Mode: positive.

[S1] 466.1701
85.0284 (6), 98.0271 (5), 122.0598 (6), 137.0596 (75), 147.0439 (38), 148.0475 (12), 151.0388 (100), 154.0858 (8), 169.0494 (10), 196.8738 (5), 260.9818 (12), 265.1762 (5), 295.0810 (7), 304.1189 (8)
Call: The ion is C22H28NO10+. Class: Tannins. (p = 0.99). Retention time: 3.7 min.
Fragment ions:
  295.0810 = C14H15O7+ loss of C8H13NO3
  169.0494 = C8H9O4+
  154.0858 = C8H12NO2+
  151.0388 = C8H7O3+
  147.0439 = C9H7O2+
  137.0596 = C8H9O2+
  122.0598 = C7H8NO+
  85.0284 = C4H5O2+

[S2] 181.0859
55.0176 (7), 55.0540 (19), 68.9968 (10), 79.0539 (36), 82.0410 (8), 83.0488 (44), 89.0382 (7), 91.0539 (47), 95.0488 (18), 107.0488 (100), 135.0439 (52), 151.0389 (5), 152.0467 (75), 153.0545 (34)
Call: The ion is C10H13O3+. (p = 1.00). Retention time: 3.7 min.
Fragment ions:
  153.0545 = C8H9O3+ loss of C2H4
  152.0467 = C8H8O3+•
  151.0389 = C8H7O3+ loss of C2H6
  135.0439 = C8H7O2+ loss of C2H6O
  107.0488 = C7H7O+ loss of C3H6O2
  95.0488 = C6H7O+ loss of C4H6O2
  91.0539 = C7H7+ loss of C3H6O3
  89.0382 = C7H5+ loss of C3H8O3
  83.0488 = C5H7O+ loss of C5H6O2
  79.0539 = C6H7+ loss of C4H6O3
  68.9968 = C3HO2+ loss of C7H12O
  55.0540 = C4H7+ loss of C6H6O3
  55.0176 = C3H3O+ loss of C7H10O2

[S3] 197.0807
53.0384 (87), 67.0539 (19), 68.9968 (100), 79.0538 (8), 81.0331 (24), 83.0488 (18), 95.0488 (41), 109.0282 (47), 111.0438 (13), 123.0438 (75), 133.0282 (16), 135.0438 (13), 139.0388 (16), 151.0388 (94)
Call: The ion is C10H13O4+. (p = 1.00). Retention time: 3.7 min.
Fragment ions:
  151.0388 = C8H7O3+ loss of C2H6O
  139.0388 = C7H7O3+ loss of C3H6O
  135.0438 = C8H7O2+ loss of C2H6O2
  133.0282 = C8H5O2+ loss of C2H8O2
  123.0438 = C7H7O2+ loss of C3H6O2
  111.0438 = C6H7O2+ loss of C4H6O2
  109.0282 = C6H5O2+ loss of C4H8O2
  95.0488 = C6H7O+ loss of C4H6O3
  83.0488 = C5H7O+ loss of C5H6O3
  81.0331 = C5H5O+ loss of C5H8O3
  79.0538 = C6H7+ loss of C4H6O4
  68.9968 = C3HO2+ loss of C7H12O2
  67.0539 = C5H7+ loss of C5H6O4
  53.0384 = C4H5+ loss of C6H8O4

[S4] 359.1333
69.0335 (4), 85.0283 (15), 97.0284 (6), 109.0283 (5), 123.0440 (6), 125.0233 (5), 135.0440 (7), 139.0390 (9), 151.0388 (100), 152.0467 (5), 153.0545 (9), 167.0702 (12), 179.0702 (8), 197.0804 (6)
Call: C16H23O9+; most likely C16H22O9 as [M+H]+. No structure assigned. (p = 0.80). Retention time: 3.7 min.
Fragment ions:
  197.0804 = C10H13O4+ loss of C6H10O5
  179.0702 = C10H11O3+ loss of C6H12O6
  167.0702 = C9H11O3+ loss of C7H12O6
  153.0545 = C8H9O3+
  151.0388 = C8H7O3+
  139.0390 = C7H7O3+
  135.0440 = C8H7O2+
  125.0233 = C6H5O3+
  123.0440 = C7H7O2+
  109.0283 = C6H5O2+
  97.0284 = C5H5O2+
  85.0283 = C4H5O2+
  69.0335 = C4H5O+
Chance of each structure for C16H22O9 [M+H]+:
  sweroside, C=CC1C(OC2OC(CO)C(O)C(O)C2O)OC=C2C(=O)OCCC21 38%
  something else 62%

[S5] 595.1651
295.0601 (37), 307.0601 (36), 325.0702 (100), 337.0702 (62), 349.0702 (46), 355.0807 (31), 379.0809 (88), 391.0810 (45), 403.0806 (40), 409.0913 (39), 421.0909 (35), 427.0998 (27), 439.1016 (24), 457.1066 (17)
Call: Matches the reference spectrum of Vicenin 2. Formula C27H30O15, ion [M+H]+, structure O=c1cc(-c2ccc(O)cc2)oc2c(C3OC(CO)C(O)C(O)C3O)c(O)c(C3OC(CO)C(O)C(O)C3O)c(O)c12. Regioisomers cannot be ruled out by MS2. Compound class: Phenylpropanoids and polyketides > Flavonoids. Retention time: 3.7 min.
Fragment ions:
  355.0807 = C19H15O7+
  337.0702 = C19H13O6+
  325.0702 = C18H13O6+
  307.0601 = C18H11O5+
  295.0601 = C17H11O5+

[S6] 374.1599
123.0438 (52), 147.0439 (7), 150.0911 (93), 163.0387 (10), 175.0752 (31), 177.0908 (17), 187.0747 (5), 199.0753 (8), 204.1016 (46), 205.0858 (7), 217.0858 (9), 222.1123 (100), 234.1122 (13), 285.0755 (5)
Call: C20H24NO6+; most likely C20H23NO6 as [M+H]+. No structure assigned. Class: Flavonoids. (p = 0.98). Retention time: 3.8 min.
Fragment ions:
  285.0755 = C16H13O5+ loss of C4H11NO
  234.1122 = C13H16NO3+ loss of C7H8O3
  222.1123 = C12H16NO3+ loss of C8H8O3
  217.0858 = C13H13O3+ loss of C7H11NO3
  205.0858 = C12H13O3+ loss of C8H11NO3
  204.1016 = C12H14NO2+ loss of C8H10O4
  199.0753 = C13H11O2+ loss of C7H13NO4
  187.0747 = C12H11O2+ loss of C8H13NO4
  177.0908 = C11H13O2+ loss of C9H11NO4
  175.0752 = C11H11O2+ loss of C9H13NO4
  163.0387 = C9H7O3+
  150.0911 = C9H12NO+
  147.0439 = C9H7O2+
  123.0438 = C7H7O2+
Chance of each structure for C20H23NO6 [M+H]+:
  Oc1ccc(C2Oc3cc(O)c(C4CCCCN4)c(O)c3CC2O)cc1O (in silico) 8%
  Oc1ccc(C2Oc3c(c(O)cc(O)c3C3CCCCN3)CC2O)cc1O (in silico) 4%
  something else 88%

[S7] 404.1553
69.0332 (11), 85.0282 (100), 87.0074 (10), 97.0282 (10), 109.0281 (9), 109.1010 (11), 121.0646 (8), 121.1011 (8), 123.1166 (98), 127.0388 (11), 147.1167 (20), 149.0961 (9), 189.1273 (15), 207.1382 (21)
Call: Ion formula probably C17H26NO10+. (p = 0.68). Retention time: 3.8 min.
Fragment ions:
  207.1382 = C13H19O2+ loss of C4H7NO8
  189.1273 = C13H17O+
  149.0961 = C10H13O+
  147.1167 = C11H15+
  127.0388 = C6H7O3+
  123.1166 = C9H15+
  121.1011 = C9H13+
  121.0646 = C8H9O+
  109.1010 = C8H13+
  109.0281 = C6H5O2+
  97.0282 = C5H5O2+
  87.0074 = C3H3O3+
  85.0282 = C4H5O2+
  69.0332 = C4H5O+

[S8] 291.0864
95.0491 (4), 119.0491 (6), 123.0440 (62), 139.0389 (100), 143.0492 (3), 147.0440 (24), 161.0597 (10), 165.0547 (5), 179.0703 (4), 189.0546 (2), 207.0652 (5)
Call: epicatechin, C15H14O6, [M+H]+, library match (level 2). SMILES c1c(O)cc2c(c1O)CC(O)C(c1ccc(O)c(O)c1)O2 Ambiguous: 3`,4,4`,5,7-Pentahydroxyflavan (Oc1cc(O)c2c(c1)OC(c1ccc(O)c(O)c1)CC2O) fits too. Belongs to Phenylpropanoids and polyketides / Flavonoids. Retention time: 3.8 min.
Fragment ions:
  207.0652 = C11H11O4+ loss of C4H4O2
  189.0546 = C11H9O3+ loss of C4H6O3
  179.0703 = C10H11O3+ loss of C5H4O3
  165.0547 = C9H9O3+ loss of C6H6O3
  161.0597 = C10H9O2+ loss of C5H6O4
  147.0440 = C9H7O2+ loss of C6H8O4
  143.0492 = C10H7O+ loss of C5H8O5
  139.0389 = C7H7O3+ loss of C8H8O3
  123.0440 = C7H7O2+ loss of C8H8O4
  119.0491 = C8H7O+ loss of C7H8O5
  95.0491 = C6H7O+ loss of C9H8O5

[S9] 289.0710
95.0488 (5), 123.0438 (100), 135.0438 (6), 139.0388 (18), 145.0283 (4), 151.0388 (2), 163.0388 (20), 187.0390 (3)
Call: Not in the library, but it fragments like 3`,4,4`,5,7-Pentahydroxyflavan (Oc1cc(O)c2c(c1)OC(c1ccc(O)c(O)c1)CC2O) offset by -2.0157 = -H2. That gives C15H12O6 ([M+H]+). Likely change: two fewer hydrogens (one more ring or double bond). Treat the relationship as a lead only. Retention time: 3.8 min.
Fragment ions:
  187.0390 = C11H7O3+ loss of C4H6O3
  163.0388 = C9H7O3+ loss of C6H6O3
  151.0388 = C8H7O3+ loss of C7H6O3
  145.0283 = C9H5O2+ loss of C6H8O4
  139.0388 = C7H7O3+ loss of C8H6O3
  135.0438 = C8H7O2+ loss of C7H6O4
  123.0438 = C7H7O2+ loss of C8H6O4
  95.0488 = C6H7O+ loss of C9H6O5

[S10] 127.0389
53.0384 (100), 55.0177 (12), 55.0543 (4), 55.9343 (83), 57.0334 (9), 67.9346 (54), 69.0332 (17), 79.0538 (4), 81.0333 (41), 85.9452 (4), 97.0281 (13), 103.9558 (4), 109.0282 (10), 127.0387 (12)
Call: The ion is C6H7O3+. May be an in-source fragment. (p = 0.99). Retention time: 3.9 min.
Fragment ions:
  127.0387 = C6H7O3+ (precursor)
  109.0282 = C6H5O2+ loss of H2O
  97.0281 = C5H5O2+ loss of CH2O
  81.0333 = C5H5O+ loss of CH2O2
  69.0332 = C4H5O+ loss of C2H2O2
  57.0334 = C3H5O+ loss of C3H2O2
  55.0177 = C3H3O+ loss of C3H4O2
  53.0384 = C4H5+ loss of C2H2O3

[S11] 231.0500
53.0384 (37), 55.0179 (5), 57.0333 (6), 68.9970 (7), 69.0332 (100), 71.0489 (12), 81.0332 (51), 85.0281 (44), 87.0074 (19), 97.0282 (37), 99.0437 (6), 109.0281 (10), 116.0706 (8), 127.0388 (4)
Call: The ion is C9H11O7+. (p = 0.99). Retention time: 3.9 min.
Fragment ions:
  109.0281 = C6H5O2+ loss of C3H6O5
  99.0437 = C5H7O2+ loss of C4H4O5
  97.0282 = C5H5O2+ loss of C4H6O5
  87.0074 = C3H3O3+ loss of C6H8O4
  85.0281 = C4H5O2+ loss of C5H6O5
  81.0332 = C5H5O+ loss of C4H6O6
  71.0489 = C4H7O+ loss of C5H4O6
  69.0332 = C4H5O+ loss of C5H6O6
  68.9970 = C3HO2+ loss of C6H10O5
  57.0333 = C3H5O+ loss of C6H6O6
  55.0179 = C3H3O+ loss of C6H8O6
  53.0384 = C4H5+ loss of C5H6O7

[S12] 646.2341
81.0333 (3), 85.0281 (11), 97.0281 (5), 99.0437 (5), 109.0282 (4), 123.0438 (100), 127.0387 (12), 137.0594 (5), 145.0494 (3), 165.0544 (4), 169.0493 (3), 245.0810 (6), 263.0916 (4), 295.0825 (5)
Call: C28H40NO16+; most likely C28H36O16 as [M+NH4]+. No structure assigned. Class: Organooxygen compounds. (p = 0.98). Retention time: 3.9 min.
Fragment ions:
  245.0810 = C14H13O4+
  137.0594 = C8H9O2+
  127.0387 = C6H7O3+
  123.0438 = C7H7O2+
  109.0282 = C6H5O2+
  99.0437 = C5H7O2+
  97.0281 = C5H5O2+
  85.0281 = C4H5O2+

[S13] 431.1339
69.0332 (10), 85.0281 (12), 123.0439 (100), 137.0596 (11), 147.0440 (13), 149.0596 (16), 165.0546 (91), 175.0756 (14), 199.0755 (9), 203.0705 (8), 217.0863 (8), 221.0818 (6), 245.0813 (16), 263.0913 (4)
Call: C22H23O9+; most likely C22H22O9 as [M+H]+. No structure assigned. (p = 0.82). Retention time: 3.9 min.
Fragment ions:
  263.0913 = C14H15O5+ loss of C8H8O4
  245.0813 = C14H13O4+ loss of C8H10O5
  217.0863 = C13H13O3+
  203.0705 = C12H11O3+
  199.0755 = C13H11O2+
  175.0756 = C11H11O2+
  165.0546 = C9H9O3+
  149.0596 = C9H9O2+
  147.0440 = C9H7O2+
  137.0596 = C8H9O2+
  123.0439 = C7H7O2+
  85.0281 = C4H5O2+
  69.0332 = C4H5O+

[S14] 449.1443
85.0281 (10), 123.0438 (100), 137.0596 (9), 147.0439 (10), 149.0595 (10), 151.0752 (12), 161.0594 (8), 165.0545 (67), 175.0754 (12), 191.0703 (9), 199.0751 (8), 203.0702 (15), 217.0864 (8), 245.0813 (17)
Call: The ion is C22H25O10+. (p = 0.92). Retention time: 3.9 min.
Fragment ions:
  245.0813 = C14H13O4+
  217.0864 = C13H13O3+
  203.0702 = C12H11O3+
  199.0751 = C13H11O2+
  191.0703 = C11H11O3+
  175.0754 = C11H11O2+
  165.0545 = C9H9O3+
  161.0594 = C10H9O2+
  151.0752 = C9H11O2+
  149.0595 = C9H9O2+
  147.0439 = C9H7O2+
  137.0596 = C8H9O2+
  123.0438 = C7H7O2+
  85.0281 = C4H5O2+

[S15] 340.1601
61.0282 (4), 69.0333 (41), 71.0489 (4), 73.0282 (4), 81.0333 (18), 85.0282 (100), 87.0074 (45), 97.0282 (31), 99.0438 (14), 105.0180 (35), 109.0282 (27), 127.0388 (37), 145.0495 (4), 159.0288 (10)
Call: C13H26NO9+; most likely C13H22O9 as [M+NH4]+. No structure assigned. (p = 0.97). Retention time: 3.9 min.
Fragment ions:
  159.0288 = C6H7O5+ loss of C7H19NO4
  145.0495 = C6H9O4+ loss of C7H17NO5
  127.0388 = C6H7O3+
  109.0282 = C6H5O2+
  105.0180 = C3H5O4+
  99.0438 = C5H7O2+
  97.0282 = C5H5O2+
  87.0074 = C3H3O3+
  85.0282 = C4H5O2+
  81.0333 = C5H5O+
  71.0489 = C4H7O+
  69.0333 = C4H5O+
  61.0282 = C2H5O2+
Chance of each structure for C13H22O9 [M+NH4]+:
  CCCCOC1OC(COC(=O)CC(=O)O)C(O)C(O)C1O (in silico) 11%
  CC(C)COC1OC(COC(=O)CC(=O)O)C(O)C(O)C1O (in silico) 3%
  something else 86%

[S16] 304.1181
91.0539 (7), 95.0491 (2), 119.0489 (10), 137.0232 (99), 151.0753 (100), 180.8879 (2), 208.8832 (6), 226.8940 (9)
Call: The ion is C16H18NO5+. (p = 0.96). Retention time: 3.9 min.
Fragment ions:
  151.0753 = C9H11O2+ loss of C7H7NO3
  137.0232 = C7H5O3+ loss of C9H13NO2
  119.0489 = C8H7O+ loss of C8H11NO4
  91.0539 = C7H7+

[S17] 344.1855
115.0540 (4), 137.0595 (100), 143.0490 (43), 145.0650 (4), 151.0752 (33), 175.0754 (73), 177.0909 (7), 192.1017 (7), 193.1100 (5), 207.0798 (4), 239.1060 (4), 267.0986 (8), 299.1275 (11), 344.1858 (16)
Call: The ion is C20H26NO4+. Class: Isoquinolines and derivatives. (p = 1.00). Retention time: 3.9 min.
Fragment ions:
  344.1858 = C20H26NO4+ (precursor)
  299.1275 = C18H19O4+ loss of C2H7N
  239.1060 = C16H15O2+ loss of C4H11NO2
  192.1017 = C11H14NO2+ loss of C9H12O2
  177.0909 = C11H13O2+ loss of C9H13NO2
  175.0754 = C11H11O2+ loss of C9H15NO2
  151.0752 = C9H11O2+ loss of C11H15NO2
  143.0490 = C10H7O+
  137.0595 = C8H9O2+

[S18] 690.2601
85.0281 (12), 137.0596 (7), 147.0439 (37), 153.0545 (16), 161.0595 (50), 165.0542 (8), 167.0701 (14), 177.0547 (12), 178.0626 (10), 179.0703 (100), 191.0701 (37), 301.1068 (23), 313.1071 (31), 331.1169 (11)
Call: C30H44NO17+; most likely C30H40O17 as [M+NH4]+. No structure assigned. (p = 0.96). Retention time: 3.9 min.
Fragment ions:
  331.1169 = C18H19O6+
  313.1071 = C18H17O5+
  301.1068 = C17H17O5+
  191.0701 = C11H11O3+
  179.0703 = C10H11O3+
  177.0547 = C10H9O3+
  167.0701 = C9H11O3+
  165.0542 = C9H9O3+
  161.0595 = C10H9O2+
  153.0545 = C8H9O3+
  147.0439 = C9H7O2+
  137.0596 = C8H9O2+
  85.0281 = C4H5O2+

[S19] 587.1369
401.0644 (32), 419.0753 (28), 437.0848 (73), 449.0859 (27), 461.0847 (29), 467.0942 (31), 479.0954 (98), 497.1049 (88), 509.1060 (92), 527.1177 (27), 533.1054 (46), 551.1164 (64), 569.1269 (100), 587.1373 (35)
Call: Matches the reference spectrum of Schaftoside. Formula C26H28O14, ion [M+Na]+, structure O=c1cc(-c2ccc(O)cc2)oc2c(C3OCC(O)C(O)C3O)c(O)c(C3OC(CO)C(O)C(O)C3O)c(O)c12. The spectrum does not separate it from Isoschaftoside (O=c1cc(-c2ccc(O)cc2)oc2c(C3OC(CO)C(O)C(O)C3O)c(O)c(C3OCC(O)C(O)C3O)c(O)c12). (Phenylpropanoids and polyketides > Flavonoids). Retention time: 3.9 min.
Fragment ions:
  587.1373 = C26H28NaO14+ (precursor)
  569.1269 = C26H26NaO13+ loss of H2O
  527.1177 = C26H23O12+ loss of H5NaO2
  467.0942 = C22H20NaO10+ loss of C4H8O4
  449.0859 = C24H17O9+ loss of C2H11NaO5
  419.0753 = C23H15O8+ loss of C3H13NaO6
  401.0644 = C23H13O7+ loss of C3H15NaO7

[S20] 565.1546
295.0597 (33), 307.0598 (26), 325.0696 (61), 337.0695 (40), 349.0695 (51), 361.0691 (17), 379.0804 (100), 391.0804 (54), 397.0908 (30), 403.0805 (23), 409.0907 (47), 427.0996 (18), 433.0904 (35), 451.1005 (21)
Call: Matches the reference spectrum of Isoschaftoside. Formula C26H28O14, ion [M+H]+, structure O=c1cc(-c2ccc(O)cc2)oc2c(C3OC(CO)C(O)C(O)C3O)c(O)c(C3OCC(O)C(O)C3O)c(O)c12. Compound class: Phenylpropanoids and polyketides > Flavonoids. Retention time: 3.9 min.
Fragment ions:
  451.1005 = C24H19O9+ loss of C2H10O5
  433.0904 = C24H17O8+ loss of C2H12O6
  403.0805 = C23H15O7+ loss of C3H14O7
  397.0908 = C21H17O8+ loss of C5H12O6
  337.0695 = C19H13O6+
  325.0696 = C18H13O6+
  307.0598 = C18H11O5+
  295.0597 = C17H11O5+

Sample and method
Species: Piper
MS platform: Orbitrap ID-X
Preparation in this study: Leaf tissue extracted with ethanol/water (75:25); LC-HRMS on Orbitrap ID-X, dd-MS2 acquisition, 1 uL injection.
Run details: material: leaf; extract: ethanol/water 75:25; method: LC-HRMS Orbitrap ID-X, dd-MS2, 1 uL injection
Project: Piper Plants LC-HRMS Screening
